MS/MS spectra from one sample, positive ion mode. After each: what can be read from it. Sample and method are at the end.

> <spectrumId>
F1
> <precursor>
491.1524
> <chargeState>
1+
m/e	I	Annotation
491.1520	1000	precursor
205.0470	902	C9H10NaO4+
266.0758	580	C11H15NaO6+•
267.0836	126	C11H16NaO6+
461.1418	61	C21H26NaO10+
Interpretation: Likely formula C22H28O11 ([M+Na]+, ion C22H28NaO11+). Confidence 0.98. Eluted at 4.1 min.
Possible structures for C22H28O11 [M+Na]+ (probability): COc1cc(C(=O)C(CO)Oc2c(OC)cc(C(O)C(O)CO)cc2OC)cc(OC)c1O (in silico): 0.19; none of these: 0.81

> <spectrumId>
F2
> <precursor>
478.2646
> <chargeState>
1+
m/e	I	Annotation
177.1637	1000	C13H21+
121.1013	305	C9H13+
127.0390	265	C6H7O3+
105.0186	229	C3H5O4+
85.0289	176	C4H5O2+
195.1743	167	C13H23O+
145.0495	152	C6H9O4+
95.0859	127	C7H11+
107.0858	120	C8H11+
231.0497	102	C9H11O7+
97.0287	89	C5H5O2+
109.0288	76	C6H5O2+
135.1168	66	C10H15+
159.0287	55	C6H7O5+
87.0081	48	C3H3O3+
149.1328	41	C11H17+
137.1326	39
99.0444	35
109.1014	35
Interpretation: Likely formula C22H36O10 ([M+NH4]+, ion C22H40NO10+). Confidence 0.99. Eluted at 5.0 min.

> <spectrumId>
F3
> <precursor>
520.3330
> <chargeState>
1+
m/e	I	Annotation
89.0602	1000	C4H9O2+ (*CCOCCO)
133.0859	934	C6H13O3+ (*CCOCCOCCO)
177.1120	297	C8H17O4+ (*CCOCCOCCOCCO)
503.3038	173
87.0446	77	C4H7O2+
221.1385	66	C10H21O5+ (*CCOCCOCCOCCOCCO)
335.9523	62
131.0698	55	C6H11O3+
335.9141	44
Interpretation: undecaethylene glycol, C22H46O12, [M+NH4]+, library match (level 2). SMILES OCCOCCOCCOCCOCCOCCOCCOCCOCCOCCOCCO. Eluted at 4.1 min.

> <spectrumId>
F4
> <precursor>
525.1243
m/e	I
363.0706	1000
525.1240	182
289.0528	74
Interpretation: No annotation. Eluted at 5.1 min.

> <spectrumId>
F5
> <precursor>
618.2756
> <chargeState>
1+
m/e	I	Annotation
211.0963	1000	C11H15O4+
209.0807	527	C11H13O4+
193.0859	157	C11H13O3+
177.0545	82	C10H9O3+
335.9200	69
181.0860	67	C10H13O3+
195.1020	42	C11H15O3+
335.9775	34
167.0702	32
Interpretation: Likely formula C28H40O14 ([M+NH4]+, ion C28H44NO14+). Confidence 0.99. Eluted at 4.3 min.
Possible structures for C28H40O14 [M+NH4]+ (probability): COc1cc(C(OC2OC(CO)C(O)C(O)C2O)C(CO)Oc2c(OC)cc(CCCO)cc2OC)cc(OC)c1O (in silico): 0.06; COc1cc(CCCO)cc(OC)c1OC(CO)C(O)c1cc(OC)c(OC2OC(CO)C(O)C(O)C2O)c(OC)c1 (in silico): 0.04; COc1cc(C(O)C(COC2OC(CO)C(O)C(O)C2O)Oc2c(OC)cc(CCCO)cc2OC)cc(OC)c1O (in silico): 0.03; none of these: 0.87

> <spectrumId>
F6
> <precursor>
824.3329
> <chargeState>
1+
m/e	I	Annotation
209.0806	1000	C11H13O4+
191.0701	459	C11H11O3+
181.0496	206	C9H9O4+
417.1531	205	C22H25O8+
263.0912	163	C14H15O5+
181.0854	142	C10H13O3+
177.0550	135	C10H9O3+
385.1269	111	C21H21O7+
149.0597	99	C9H9O2+
167.0702	91	C9H11O3+
235.0965	58	C13H15O4+
357.1345	50	C20H21O6+
153.0904	49	C9H13O2+
233.0821	46	C13H13O4+
193.0857	39
195.0656	37
325.1066	31
147.0441	31
Interpretation: Likely formula C39H50O18 ([M+NH4]+, ion C39H54NO18+). Class: Lignan glycosides. Confidence 0.98. Eluted at 5.0 min.
Possible structures for C39H50O18 [M+NH4]+ (probability): COc1cc(C2OCC3C(c4cc(OC)c(OC(CO)C(O)c5cc(OC)c(OC6OC(CO)C(O)C(O)C6O)c(OC)c5)c(OC)c4)OCC23)cc(OC)c1O: 0.09; COc1cc(C(O)C(CO)Oc2c(OC)cc(C3OCC4C(c5cc(OC)c(OC6OC(CO)C(O)C(O)C6O)c(OC)c5)OCC34)cc2OC)cc(OC)c1O: 0.07; none of these: 0.84

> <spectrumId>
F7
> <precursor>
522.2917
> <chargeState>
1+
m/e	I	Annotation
203.1794	1000	C15H23+
135.1169	991	C10H15+
221.1899	849	C15H25O+
119.0857	667	C9H11+
133.1012	397	C10H13+
127.1118	361	C8H15O+
81.0704	343	C6H9+
147.1168	255	C11H15+
109.1014	231	C8H13+
123.1170	213	C9H15+
105.0185	212	C3H5O4+
161.1324	193	C12H17+
105.0702	188	C8H9+
107.0857	172	C8H11+
95.0859	170	C7H11+
153.1272	165	C10H17O+
143.1064	160	C8H15O2+
71.0497	153	C4H7O+
147.0441	144	C9H7O2+
149.1325	95	C11H17+
127.0390	94	C6H7O3+
85.0290	77	C4H5O2+
93.0703	74	C7H9+
249.0603	61	C9H13O8+
231.0500	61	C9H11O7+
145.0495	59	C6H9O4+
121.1011	58	C9H13+
481.2066	56
125.0962	53	C8H13O+
163.1478	46	C12H19+
99.0808	44	C6H11O+
137.1327	42	C10H17+
97.0289	41	C5H5O2+
83.0862	36
87.0081	30
Interpretation: Likely formula C24H40O11 ([M+NH4]+, ion C24H44NO11+). Confidence 0.95. Eluted at 5.1 min.

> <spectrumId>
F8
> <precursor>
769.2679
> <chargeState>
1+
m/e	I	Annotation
769.2673	1000	precursor
559.1932	293	C30H32NaO9+
591.2200	239
401.1211	186	C19H22NaO8+
589.2028	167	C31H34NaO10+
339.1219	115
572.1870	92
167.0701	89	C9H11O3+
341.1379	83
394.1407	72
351.1224	65
153.0547	62	C8H9O3+
362.1135	61
161.0591	56	C10H9O2+
203.0530	55	C6H12NaO6+
309.1130	50	C19H17O4+
607.2122	37
319.0940	37	C18H16NaO4+
175.0752	34	C11H11O2+
187.0755	33	C12H11O2+
321.1118	33	C20H17O4+
175.0371	32	C8H8NaO3+
191.0705	32	C11H11O3+
353.1372	31
375.1191	30
296.3644	27
211.0735	26	C12H12NaO2+
307.0973	24	C19H15O4+
122.9498	22
Interpretation: Likely formula C37H46O16 ([M+Na]+, ion C37H46NaO16+). Confidence 0.97. Eluted at 4.8 min.
Possible structures for C37H46O16 [M+Na]+ (probability): COc1cc(C(O)C(CO)Oc2c(OC)cc(C3Oc4c(OC)cc(C=CCOC5OC(CO)C(O)C(O)C5O)cc4C3CO)cc2OC)ccc1O (in silico): 0.08; COc1cc(C(O)C(CO)Oc2c(OC)cc(C3Oc4c(OC)cc(C=CCO)cc4C3COC3OC(CO)C(O)C(O)C3O)cc2OC)ccc1O: 0.04; none of these: 0.88

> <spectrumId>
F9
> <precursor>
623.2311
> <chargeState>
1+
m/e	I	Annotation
623.2307	1000	precursor
461.1786	271	C22H30NaO9+
381.1151	116	C16H22NaO9+
395.1315	78	C17H24NaO9+
234.0863	63	C11H15NaO4+•
205.0469	58	C9H10NaO4+
335.9630	56
335.9247	46
605.3051	37
336.0252	33
234.1094	23
249.0709	23
252.8009	22
404.2942	22
82.9077	21
238.8433	19
335.9850	17
Interpretation: Likely formula C28H40O14 ([M+Na]+, ion C28H40NaO14+). Class: Lignan glycosides. Confidence 0.94. Eluted at 4.2 min.
Possible structures for C28H40O14 [M+Na]+ (probability): COc1cc(CCCO)cc(OC)c1OC(CO)C(O)c1cc(OC)c(OC2OC(CO)C(O)C(O)C2O)c(OC)c1 (in silico): 0.16; none of these: 0.84

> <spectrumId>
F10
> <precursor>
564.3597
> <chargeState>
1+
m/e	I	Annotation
89.0602	1000	C4H9O2+
133.0860	803	C6H13O3+
177.1119	281	C8H17O4+
87.0446	99	C4H7O2+
547.3347	90	C24H51O13+
221.1383	61	C10H21O5+
335.8503	58
335.8886	40
503.3065	39	C22H47O12+
175.0959	39	C8H15O4+
131.0702	31	C6H11O3+
Interpretation: C24H50O13, [M+NH4]+: dodecaethylene glycol or an isomer (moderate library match). OCCOCCOCCOCCOCCOCCOCCOCCOCCOCCOCCOCCO. Eluted at 4.2 min.

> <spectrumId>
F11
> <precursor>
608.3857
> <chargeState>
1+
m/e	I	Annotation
89.0601	1000	C4H9O2+ (*CCOCCO)
133.0858	728	C6H13O3+ (*CCOCCOCCO)
177.1122	261	C8H17O4+ (*CCOCCOCCOCCO)
87.0444	119	C4H7O2+
591.3606	68	C26H55O14+
335.8985	57
131.0704	56	C6H11O3+
335.9432	50
335.8636	33
Interpretation: C26H54O14, seen as [M+NH4]+; assigned to HO-PEG13-OH, OCCOCCOCCOCCOCCOCCOCCOCCOCCOCCOCCOCCOCCO. Confidence 0.96. Eluted at 4.3 min.
Possible structures for C26H54O14 [M+NH4]+ (probability): HO-PEG13-OH, OCCOCCOCCOCCOCCOCCOCCOCCOCCOCCOCCOCCOCCO: 0.96; none of these: 0.04

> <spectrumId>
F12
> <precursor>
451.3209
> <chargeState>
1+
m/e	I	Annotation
451.3202	1000	precursor
201.1638	616	C15H21+
187.1481	495	C14H19+
119.0856	386	C9H11+
199.1481	372	C15H19+
433.3101	370	C30H41O2+
189.1636	336	C14H21+
259.1693	306	C17H23O2+
205.1584	284	C14H21O+
405.3156	265	C29H41O+
421.3102	240	C29H41O2+
257.1534	238	C17H21O2+
173.1323	230	C13H17+
213.1635	228	C16H21+
175.1483	224	C13H19+
133.1011	220	C10H13+
193.1585	207	C13H21O+
151.1121	187	C10H15O+
95.0859	167	C7H11+
107.0858	158	C8H11+
159.1168	156	C12H15+
219.1737	155	C15H23O+
121.1012	151	C9H13+
109.1016	149	C8H13+
145.1016	149	C11H13+
185.1324	146	C14H17+
161.1321	121	C12H17+
135.1170	118	C10H15+
203.1792	116	C15H23+
407.3301	115	C29H43O+
163.1478	113	C12H19+
215.1793	110	C16H23+
177.1636	102	C13H21+
147.1167	95	C11H15+
81.0703	92	C6H9+
83.0497	89	C5H7O+
Interpretation: Ion formula C30H43O3+; adduct and structure open. Confidence 1.00. Eluted at 4.7 min.

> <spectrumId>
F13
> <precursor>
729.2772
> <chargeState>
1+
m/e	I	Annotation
339.1223	1000	C20H19O5+
153.0546	594	C8H9O3+
307.0960	361	C19H15O4+
351.1235	284	C21H19O5+
167.0702	179	C9H11O3+
341.1393	121	C20H21O5+
309.1115	92	C19H17O4+
229.0858	67	C14H13O3+
279.1017	66	C18H15O3+
175.0751	58	C11H11O2+
205.0462	56
179.0704	56	C10H11O3+
187.0762	54	C12H11O2+
333.0395	52
251.1056	51
174.8705	48
308.1019	46
147.0439	45	C9H7O2+
536.5090	45
716.2841	45
276.0778	44
535.8359	42
87.9999	38
82.0700	36
62.9413	35
Interpretation: Ion formula C37H45O15+; adduct and structure open. Confidence 0.92. Eluted at 4.7 min.

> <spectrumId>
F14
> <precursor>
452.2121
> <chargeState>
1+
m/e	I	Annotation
93.0703	1000	C7H9+
135.1168	971	C10H15+
81.0704	823	C6H9+
105.0186	743	C3H5O4+
127.0391	540	C6H7O3+
145.0495	471	C6H9O4+
95.0859	464	C7H11+
137.1324	441	C10H17+
231.0497	363	C9H11O7+
85.0288	322	C4H5O2+
107.0860	242	C8H11+
109.1016	203	C8H13+
97.0287	169	C5H5O2+
109.0286	161	C6H5O2+
91.0547	140	C7H7+
249.0605	127	C9H13O8+
69.0342	88	C4H5O+
159.0282	86	C6H7O5+
81.0340	86	C5H5O+
95.0494	85	C6H7O+
115.0392	82	C5H7O3+
67.0549	78	C5H7+
161.0441	78	C6H9O5+
85.0653	75	C5H9O+
335.9413	74
105.0703	73	C8H9+
55.0550	65	C4H7+
219.0499	65	C8H11O7+
335.9020	65
87.0081	62	C3H3O3+
109.0650	61	C7H9O+
133.1015	60	C10H13+
123.1168	59	C9H15+
111.0808	55	C7H11O+
79.0547	54	C6H7+
151.1113	52	C10H15O+
Interpretation: Likely formula C19H30O11 ([M+NH4]+, ion C19H34NO11+). Confidence 0.99. Eluted at 4.8 min.

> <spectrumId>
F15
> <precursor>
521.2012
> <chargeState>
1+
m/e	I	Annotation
131.0492	1000	C9H7O+
163.0753	448	C10H11O2+
521.1998	315	precursor
161.0597	149	C10H9O2+
335.9737	55
103.0547	41	C8H7+
137.0600	31
Interpretation: Ion formula C26H33O11+; adduct and structure open. Confidence 1.00. Eluted at 3.9 min.

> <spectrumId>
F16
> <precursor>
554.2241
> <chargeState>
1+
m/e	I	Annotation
233.0807	1000	C13H13O4+
251.0912	139	C13H15O5+
189.0910	104	C12H13O2+
85.0289	39
215.0704	35
Interpretation: Likely formula C26H32O12 ([M+NH4]+, ion C26H36NO12+). Confidence 0.98. Eluted at 4.5 min.

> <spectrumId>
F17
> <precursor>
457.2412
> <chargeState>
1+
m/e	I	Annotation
457.2405	1000	precursor
277.1772	620	C15H26NaO3+
203.0524	562	C6H12NaO6+
207.1353	49	C11H20NaO2+
279.1934	23
Interpretation: Likely formula C21H38O9 ([M+Na]+, ion C21H38NaO9+). Confidence 0.99. Eluted at 4.2 min.

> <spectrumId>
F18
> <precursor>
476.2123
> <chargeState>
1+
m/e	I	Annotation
165.0910	1000	C10H13O2+
115.0392	732	C5H7O3+
73.0290	683	C3H5O2+
97.0288	463	C5H5O2+
85.0289	340	C4H5O2+
145.0495	336	C6H9O4+
127.0390	221	C6H7O3+
57.0343	169	C3H5O+
133.0495	165	C5H9O4+
69.0342	121	C4H5O+
61.0292	87	C2H5O2+
137.0597	84	C8H9O2+
163.0600	68	C6H11O5+
162.0761	65	C6H12NO4+
241.0708	63	C11H13O6+
144.0653	63
150.0763	59	C5H12NO4+
223.0598	58	C11H11O5+
180.0863	55	C6H14NO5+
261.1117	34
259.0810	34
133.0643	34
Interpretation: Likely formula C21H30O11 ([M+NH4]+, ion C21H34NO11+). Confidence 1.00. Eluted at 4.8 min.
Possible structures for C21H30O11 [M+NH4]+ (probability): Gein, C=CCc1ccc(OC2OC(COC3OCC(O)C(O)C3O)C(O)C(O)C2O)c(OC)c1: 0.44; none of these: 0.56

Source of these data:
Species: Symphyotrichum dumosum
Instrument: Orbitrap Fusion
Material: stem
Setting: botanical garden, adult live plants
Study: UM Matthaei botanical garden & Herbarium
